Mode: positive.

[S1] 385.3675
69.0704 19 C5H9+
79.0543 14 C6H7+
81.0698 48 C6H9+
83.0855 34 C6H11+
93.0696 38 C7H9+
95.0852 91 C7H11+
97.0640 18 C6H9O+
97.1005 50 C7H13+
107.0852 42 C8H11+
109.1003 75 C8H13+
111.1161 30 C8H15+
121.1001 100 C9H13+
123.1157 53 C9H15+
125.0933 13 C8H13O+
135.1152 83 C10H15+
137.1311 29 C10H17+
139.1098 41 C9H15O+
149.1307 59 C11H17+
163.1464 33 C12H19+
167.1406 20 C11H19O+
177.1620 18 C13H21+
191.1796 13 C14H23+ loss of C10H26O3
219.2103 32
237.2201 46
331.3349 39 C24H43+ loss of 3 H2O
349.3467 85 C24H45O+ loss of 2 H2O
350.3486 17
367.3557 45 C24H47O2+ loss of H2O
Call: Ion formula C24H49O3+; adduct and structure open. Confidence 0.93. tR 8.2 min.

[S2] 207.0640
91.0536 12
106.0415 4
107.0481 7 C7H7O+ loss of C4H4O3
118.0407 7
119.0482 4 C8H7O+ loss of C3H4O3
121.0268 11 C7H5O2+ loss of C4H6O2
121.0638 38 C8H9O+ loss of C3H2O3
122.0673 4
133.0270 6 C8H5O2+ loss of C3H6O2
133.0629 4 C9H9O+ loss of C2H2O3
134.0349 7
135.0411 14
136.0506 5
146.0359 13
147.0400 5
148.0503 19
149.0222 77 C8H5O3+ loss of C3H6O
150.0248 5
151.0740 25 C9H11O2+ loss of C2O2
162.0285 14
163.0376 44 C9H7O3+ loss of C2H4O
163.0733 12 C10H11O2+ loss of CO2
164.0450 67
165.0469 7
191.0337 18 C10H7O4+ loss of CH4
192.0408 100
193.0427 10
207.0640 83 C11H11O4+ (precursor)
Call: Citropten, C11H10O4, [M+H]+, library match (level 2). SMILES c1c(OC)cc2oc(=O)ccc2c1OC. tR 5.1 min.

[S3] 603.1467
139.0376 52 C7H7O3+
140.0415 6
165.0546 3
252.0437 3
273.0730 3
291.0846 8
311.0234 2
311.0537 4
313.0671 100
314.0695 16
315.0722 5
317.0274 2
321.0251 2
329.0316 7
330.0397 2
331.0753 4
343.0467 6
347.0433 23
348.0426 4
351.0335 2
359.0415 3
365.0523 12
366.0578 3
377.0534 3
379.0745 3
449.0877 2
467.0652 4 C25H16NaO8+ loss of C5H12O4
601.1348 6
Call: Ion formula C30H28NaO12+; adduct and structure open. Class: Flavonoids. Confidence 0.98. tR 1.8 min.

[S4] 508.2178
163.0390 15 C9H7O3+
177.0535 9 C10H9O3+
178.0572 6
181.0859 10 C10H13O3+
191.0725 5
192.0729 4
194.0927 8
195.0628 16 C10H11O4+
195.1007 8 C11H15O3+
196.1069 8
206.0932 10 C15H12N+
223.0593 100 C11H11O5+
224.0624 13
224.1040 27 C15H14NO+
Call: Ion formula C25H34NO10+; adduct and structure open. Confidence 0.99. tR 4.2 min.

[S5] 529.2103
105.0329 5 C7H5O+ benzoyl
117.0695 4
142.0622 2
238.1209 49
239.1243 7
260.1047 12
261.1031 4
292.0935 100
293.0968 17
529.2123 18 C32H30N2NaO4+ (precursor)
Call: C32H30N2O4, seen as [M+Na]+; assigned to Asperphenamate, O=C(NC(COC(=O)C(Cc1ccccc1)NC(=O)c1ccccc1)Cc1ccccc1)c1ccccc1. Class: Carboxylic acids and derivatives. Confidence 0.98. tR 7.0 min.
Possible structures for C32H30N2O4 [M+Na]+ (probability): Asperphenamate, O=C(NC(COC(=O)C(Cc1ccccc1)NC(=O)c1ccccc1)Cc1ccccc1)c1ccccc1: 0.98; not listed: 0.02

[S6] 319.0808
119.0467 7 C8H7O+
123.0422 19 C7H7O2+ loss of C9H8O5
137.0218 4
139.0364 4
147.0420 24 C9H7O2+ loss of C7H8O5
148.0479 2
165.0172 24 C8H5O4+ loss of C8H10O3
165.0528 4
166.0211 3
167.0326 100 C8H7O4+ loss of C8H8O3
168.0344 10
179.0341 4
181.0464 3
274.0424 2
285.0399 4 C15H9O6+ loss of CH6O
302.0418 3
317.0636 11
Call: Likely formula C16H14O7 ([M+H]+, ion C16H15O7+). Class: Flavonoids. Confidence 0.97. tR 3.9 min.
Possible structures for C16H14O7 [M+H]+ (probability): O=Cc1c(O)cc(O)c2c1OC(c1ccc(O)c(O)c1)C(O)C2: 0.20; O=Cc1c(O)cc2c(c1O)CC(O)C(c1ccc(O)c(O)c1)O2: 0.18; Oc1ccc(C2Oc3cc4c(c(O)c3CC2O)OCO4)cc1O (in silico): 0.06; not listed: 0.56

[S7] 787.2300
123.0447 4
127.0384 3
139.0379 6 C7H7O3+
163.0383 5 C9H7O3+
167.0689 6 C9H11O3+
247.0586 3
289.0681 3
301.0711 3
317.0648 100 C16H13O7+
318.0681 19
479.1178 35
480.1239 11
Call: Ion formula C34H43O21+; adduct and structure open. Class: Flavonoids. Confidence 1.00. tR 3.4 min.
Possible structures (probability): COc1cc(-c2oc3cc(OC4OC(COC5OC(C)C(O)C(O)C5O)C(O)C(O)C4O)cc(O)c3c(=O)c2OC2OC(CO)C(O)C(O)C2O)ccc1O as [M+H]+: 0.12; COc1cc(-c2oc3cc(OC4OC(CO)C(O)C(O)C4O)cc(O)c3c(=O)c2OC2OC(COC3OC(C)C(O)C(O)C3O)C(O)C(O)C2O)ccc1O as [M+H]+: 0.08; COc1ccc(-c2oc3cc(OC4OC(CO)C(O)C(O)C4O)cc(O)c3c(=O)c2OC2OC(COC3OC(C)C(O)C(O)C3O)C(O)C(O)C2O)cc1O as [M+H]+: 0.07; COc1cc(-c2[o+]c3cc(O)cc(OC4OC(CO)C(O)C(O)C4O)c3cc2OC2OC(COC3OC(C)C(O)C(O)C3O)C(O)C(O)C2O)cc(O)c1O as [M]+: 0.07; not listed: 0.66

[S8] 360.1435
119.0478 3
123.0420 19 C7H7O2+
124.0452 2
135.0427 2
135.0798 2
147.0426 10 C9H7O2+
148.0468 2
149.0596 4 C9H9O2+
151.0367 2
161.0590 2
163.0741 16 C10H11O2+ loss of C9H11NO4
165.0520 7 C9H9O3+ loss of C10H13NO3
173.0584 8 C11H9O2+ loss of C8H13NO4
179.0694 8 C10H11O3+ loss of C9H11NO3
180.0733 2
190.0845 18 C11H12NO2+ loss of C8H10O4
191.0692 100 C11H11O3+ loss of C8H11NO3
192.0726 12
203.0686 4
208.0957 83 C11H14NO3+ loss of C8H8O3
209.1003 11
325.1061 5 C19H17O5+ loss of H2O + NH3
343.1198 4
360.1424 4 C19H22NO6+ (precursor)
Call: Likely formula C19H21NO6 ([M+H]+, ion C19H22NO6+). Confidence 0.97. tR 2.9 min.
Possible structures for C19H21NO6 [M+H]+ (probability): Oc1ccc(C2Oc3cc(O)c(C4CCCN4)c(O)c3CC2O)cc1O (in silico): 0.12; Oc1ccc(C2Oc3c(c(O)cc(O)c3C3CCCN3)CC2O)cc1O (in silico): 0.03; not listed: 0.85

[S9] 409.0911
123.0428 3
147.0438 3
245.0426 11 C13H9O5+ loss of C9H8O3
257.0428 100 C14H9O5+ loss of C8H8O3
258.0473 18
259.0479 4
287.0540 5 C15H11O6+ loss of C7H6O2
409.0909 15 C22H17O8+ (precursor)
Call: Likely formula C22H16O8 ([M+H]+, ion C22H17O8+). Class: Flavonoids. Confidence 0.99. tR 3.9 min.
Possible structures for C22H17O8 [M]+ (probability): Oc1cc(O)c2cc3c4c(c(O)cc3[o+]c2c1)CC(O)C(c1ccc(O)c(O)c1)O4: 0.14; not listed: 0.86

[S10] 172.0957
60.0466 4
94.0647 20 C6H8N+ loss of C2H6O3
95.0706 2
96.0801 30 C6H10N+ loss of C2H4O3
97.0833 3
122.0597 14 C7H8NO+ loss of CH6O2
124.0744 10 C7H10NO+ loss of CH4O2
138.0535 2
140.0689 100 C7H10NO2+ loss of CH4O
141.0729 9
152.0699 3
154.0846 12 C8H12NO2+ loss of H2O
155.0924 14
172.0957 8 C8H14NO3+ (precursor)
Call: Ion formula C8H14NO3+; adduct and structure open. Confidence 0.99. tR 0.4 min.

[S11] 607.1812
123.0426 38 C7H7O2+
124.0436 5
137.0236 5 C7H5O3+
137.0613 10
139.0381 35 C7H7O3+
147.0413 8 C9H7O2+
153.0537 7 C8H9O3+
165.0534 83 C9H9O3+
166.0551 13
167.0674 5 C9H11O3+
177.0526 10 C10H9O3+
187.0752 6 C12H11O2+
207.0627 19 C11H11O4+
249.0733 7 C13H13O5+
291.0857 15 C15H15O6+
292.0962 5
299.0921 8
317.1012 100 C17H17O6+
318.1037 18
324.1250 5
545.1090 4 C29H21O11+ loss of C3H10O
Call: Likely formula C32H30O12 ([M+H]+, ion C32H31O12+). Class: Flavonoids. Confidence 0.97. tR 4.2 min.
Possible structures for C32H30O12 [M+H]+ (probability): CC(c1c(O)cc(O)c2c1OC(c1ccc(O)c(O)c1)C(O)C2)c1c(O)cc(O)c2c1OC(c1ccc(O)c(O)c1)C(O)C2: 0.32; CC(c1c(O)cc2c(c1O)CC(O)C(c1ccc(O)c(O)c1)O2)c1c(O)cc(O)c2c1OC(c1ccc(O)c(O)c1)C(O)C2: 0.15; CCc1c(O)cc(O)c2c1OC(c1ccc(O)c(O)c1)C(O)C2c1c(O)cc(O)c2c1OC(c1ccc(O)c(O)c1)C(O)C2: 0.13; Cc1c(O)c(Cc2c(O)cc(O)c3c2OC(c2ccc(O)c(O)c2)C(O)C3)c(O)c2c1OC(c1ccc(O)c(O)c1)C(O)C2: 0.04; not listed: 0.36

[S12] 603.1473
123.0422 5
139.0386 18 C7H7O3+
273.0752 4
291.0877 5
292.0880 4
313.0667 100
314.0703 18
315.0836 4
331.0767 4
347.0433 5
365.0528 5
601.1272 4
Call: Ion formula C30H28NaO12+; adduct and structure open. Class: Flavonoids. Confidence 0.98. tR 3.1 min.

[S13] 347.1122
119.0481 13 C8H7O+
147.0417 16 C9H7O2+
157.0351 3
167.0322 100 C8H7O4+ loss of C10H12O3
167.0691 5 C9H11O3+ loss of C9H8O4
168.0358 11
175.0367 29 C10H7O3+ loss of C8H12O4
176.0421 4
192.0407 7
193.0470 11 C10H9O4+ loss of C8H10O3
207.0646 36 C11H11O4+ loss of C7H8O3
208.0662 3
241.2339 2
283.0628 2
329.0964 2
347.1155 2
Call: Likely formula C18H18O7 ([M+H]+, ion C18H19O7+). Confidence 0.99. tR 5.7 min.

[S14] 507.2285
105.0327 32 C7H5O+ benzoyl
106.0361 3
117.0684 14 C9H9+
122.0591 6 C7H8NO+
134.0946 3 C9H12N+
224.1061 14 C15H14NO+
225.1087 2
238.1216 100 C16H16NO+
239.1245 19
256.1320 8 C16H18NO2+
Call: [M+H]+ of Asperphenamate (C32H30N2O4); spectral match. O=C(NC(COC(=O)C(Cc1ccccc1)NC(=O)c1ccccc1)Cc1ccccc1)c1ccccc1. tR 7.0 min.

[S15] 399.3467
81.0709 17 C6H9+
83.0852 13 C6H11+
93.0685 11 C7H9+
95.0852 36 C7H11+
97.1011 17 C7H13+
107.0841 8 C8H11+
109.1001 44 C8H13+
111.1155 7 C8H15+
121.0998 24 C9H13+
123.1157 13 C9H15+
133.0980 14
135.1156 26 C10H15+
137.1326 15 C10H17+
145.0988 6 C11H13+
147.1154 9 C11H15+
149.1314 13 C11H17+
151.1485 7 C11H19+
155.1050 9 C9H15O2+
163.1469 10 C12H19+
177.1617 7 C13H21+
219.2075 9 C16H27+ loss of C8H20O4
237.2222 7 C16H29O+ loss of C8H18O3
327.3062 19
328.3076 7
345.3138 74 C24H41O+ loss of 3 H2O
346.3163 10
363.3250 100 C24H43O2+ loss of 2 H2O
364.3287 17
Call: Likely formula C24H46O4 ([M+H]+, ion C24H47O4+). Class: Fatty Acyls. Confidence 0.82. tR 8.0 min.

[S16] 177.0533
78.0460 7
79.0527 2
89.0393 4 C7H5+ loss of C3H4O3
90.0445 3
91.0532 11 C7H7+ loss of C3H2O3
103.0537 6 C8H7+ loss of C2H2O3
106.0409 6
118.0406 12
121.0639 100 C8H9O+ loss of C2O2
122.0667 10
133.0636 17 C9H9O+ loss of CO2
134.0353 28
134.0708 2
162.0293 17
163.0334 2
177.0532 27 C10H9O3+ (precursor)
Call: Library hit: herniarin; C10H8O3; [M+H]+; COc1ccc2ccc(=O)oc2c1. Compound class: Coumarins and derivatives. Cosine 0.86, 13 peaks. tR 4.5 min.

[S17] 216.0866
107.0586 2
119.0357 6
121.0515 4
135.0632 6
136.0616 3
144.0543 7 C8H6N3+ loss of C2H4N2O
145.0522 2
146.0542 3
147.0675 4
148.0555 4
159.0655 4 C8H7N4+ loss of C2H3NO
161.0813 11 C8H9N4+ loss of C2HNO
171.0647 34 C9H7N4+ loss of CH3NO
172.0695 7
173.0696 24
174.0728 2
188.0920 100 C9H10N5+ loss of CO
189.0931 8
201.0600 3
216.0875 38 C10H10N5O+ (precursor)
Call: Likely formula C10H9N5O ([M+H]+, ion C10H10N5O+). Class: Imidazopyrimidines. Confidence 0.96. tR 3.2 min.
Possible structures for C10H9N5O [M+H]+ (probability): kinetin, c1coc(CNc2[nH]cnc3ncnc2-3)c1: 0.16; 7-methyl-7,10-dihydropyrimido[2,1-f]purine-8-carbaldehyde, CC1C(C=O)=CNc2c3ncnc-3ncn21: 0.04; CC1=CC(=O)N(c2ncnc3nc[nH]c23)C1 (in silico): 0.03; not listed: 0.77

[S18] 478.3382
97.0283 5 C5H5O2+
102.0548 6 C4H8NO2+
188.0910 7 C8H14NO4+
206.1012 6 C8H16NO5+
224.1113 7 C8H18NO6+
257.0792 7
262.2498 4 C18H32N+
280.2615 20 C18H34NO+ loss of C6H14O7
281.2647 5
298.2726 26 C18H36NO2+ loss of C6H12O6
316.2833 100 C18H38NO3+ loss of C6H10O5
317.2867 21
358.2926 10 C20H40NO4+ loss of C4H8O4
359.3040 4
478.3358 25 C24H48NO8+ (precursor)
Call: Likely formula C24H47NO8 ([M+H]+, ion C24H48NO8+). Confidence 0.96. tR 5.9 min.

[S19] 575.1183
123.0429 100 C7H7O2+
124.0462 8
127.0385 17 C6H7O3+
135.0433 6 C8H7O2+
137.0225 12 C7H5O3+
139.0360 15
163.0384 16 C9H7O3+
165.0551 5 C9H9O3+
245.0424 11 C13H9O5+
247.0605 30 C13H11O5+
257.0418 7 C14H9O5+
259.0557 7 C14H11O5+
271.0580 16 C15H11O5+
273.0402 6
275.0529 15 C14H11O6+
283.0572 9 C16H11O5+
285.0385 5 C15H9O6+
287.0532 74 C15H11O6+
288.0584 9
299.0540 16 C16H11O6+
301.0292 7
301.0700 7 C16H13O6+
303.0495 9 C15H11O7+
379.0771 7 C21H15O7+ loss of C9H8O5
407.0793 11
409.0893 25 C22H17O8+ loss of C8H6O4
421.0926 10 C23H17O8+ loss of C7H6O4
435.1123 6
Call: Likely formula C30H22O12 ([M+H]+, ion C30H23O12+). Confidence 0.95. tR 3.2 min.
Possible structures for C30H22O12 [M+H]+ (probability): O=C1Cc2c(O)cc3c(c2OC1c1ccc(O)c(O)c1)C1c2c(O)cc(O)cc2OC(c2ccc(O)c(O)c2)(O3)C1O (in silico): 0.13; O=C1Cc2c(O)cc(O)c(C3C(=O)C(c4ccc(O)c(O)c4)Oc4cc(O)cc(O)c43)c2OC1c1ccc(O)c(O)c1: 0.07; O=C1C(c2ccc(O)c(O)c2)Oc2cc(O)cc(O)c2C1C1C(=O)C(c2ccc(O)c(O)c2)Oc2cc(O)cc(O)c21: 0.06; not listed: 0.74

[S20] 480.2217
106.0403 10
121.0641 40 C8H9O+
125.0567 15
134.0338 7
135.0432 6 C8H7O2+
149.0586 71 C9H9O2+
150.0607 7
151.0749 6 C9H11O2+
153.0896 23 C9H13O2+
167.0691 9 C9H11O3+
177.0532 59 C10H9O3+
178.0564 10
181.0859 56 C10H13O3+
191.0704 6 C11H11O3+
209.0804 100 C11H13O4+
210.0848 16
Call: Likely formula C24H30O9 ([M+NH4]+, ion C24H34NO9+). Confidence 0.96. tR 3.7 min.

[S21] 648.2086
139.0369 13 C7H7O3+
163.0374 18 C9H7O3+
179.0674 22 C10H11O3+
191.0689 5 C11H11O3+
196.0952 24 C10H14NO3+
259.0588 6 C14H11O5+
295.0986 5 C11H19O9+
298.1064 6 C17H16NO4+
299.0909 9 C17H15O5+
301.0685 12 C16H13O6+
309.0757 5 C18H13O5+
313.1036 6 C18H17O5+
316.1168 33 C17H18NO5+
317.1227 10
323.0968 9 C12H19O10+
326.1022 62
327.1049 12
339.0903 6 C12H19O11+
340.1165 12 C19H18NO5+
341.1010 12 C19H17O6+
356.1123 5
358.1284 31
461.1254 13
462.1294 6
478.1505 64 C26H24NO8+ loss of C8H10O4
479.1535 21
496.1583 7 C26H26NO9+ loss of C8H8O3
648.2065 100 C34H34NO12+ (precursor)
Call: Likely formula C34H33NO12 ([M+H]+, ion C34H34NO12+). Confidence 0.90. tR 2.7 min.

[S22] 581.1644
123.0431 41 C7H7O2+
127.0375 26 C6H7O3+
135.0428 12 C8H7O2+
139.0378 100 C7H7O3+
140.0395 8
147.0437 5 C9H7O2+
151.0368 9 C8H7O3+
163.0374 36 C9H7O3+
165.0529 12 C9H9O3+
167.0331 5 C8H7O4+
233.0425 7 C12H9O5+
243.0627 5 C14H11O4+
245.0441 7 C13H9O5+
247.0576 23 C13H11O5+
259.0583 14 C14H11O5+
271.0584 19 C15H11O5+
273.0749 26 C15H13O5+
275.0536 16 C14H11O6+
283.0581 8 C16H11O5+
285.0727 5 C16H13O5+
287.0545 21 C15H11O6+
288.0611 5
289.0688 13 C15H13O6+
291.0835 13 C15H15O6+
301.0692 9 C16H13O6+
409.0926 18 C22H17O8+ loss of C8H12O4
410.0945 9
411.1077 7 C22H19O8+ loss of C8H10O4
Call: Likely formula C30H28O12 ([M+H]+, ion C30H29O12+). Confidence 0.98. tR 3.0 min.
Possible structures for C30H28O12 [M+H]+ (probability): Gambiriin A1, Oc1cc(O)c(CC(O)C(c2ccc(O)c(O)c2)c2c(O)cc(O)c3c2OC(c2ccc(O)c(O)c2)C(O)C3)c(O)c1: 0.16; OC1=C(O)CC(C2Oc3c(c(O)cc4c3C3c5c(O)cc(O)cc5OC(C5C=CC(O)=C(O)C5)(O4)C3O)CC2O)C=C1: 0.05; Gambiriin A3, Oc1cc(O)c(CC(O)C(c2ccc(O)c(O)c2)c2c(O)cc3c(c2O)CC(O)C(c2ccc(O)c(O)c2)O3)c(O)c1: 0.04; not listed: 0.75

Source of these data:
Source given for the study: food metagenome
MS platform: maXis
Study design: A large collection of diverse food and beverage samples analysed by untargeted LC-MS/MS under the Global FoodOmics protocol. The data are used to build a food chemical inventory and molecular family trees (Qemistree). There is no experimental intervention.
Material: husk of betel nut
Method: dilution 1x
Data set: GFOP - subsets - Qemistree
Tags: food, global foodomics
Accession: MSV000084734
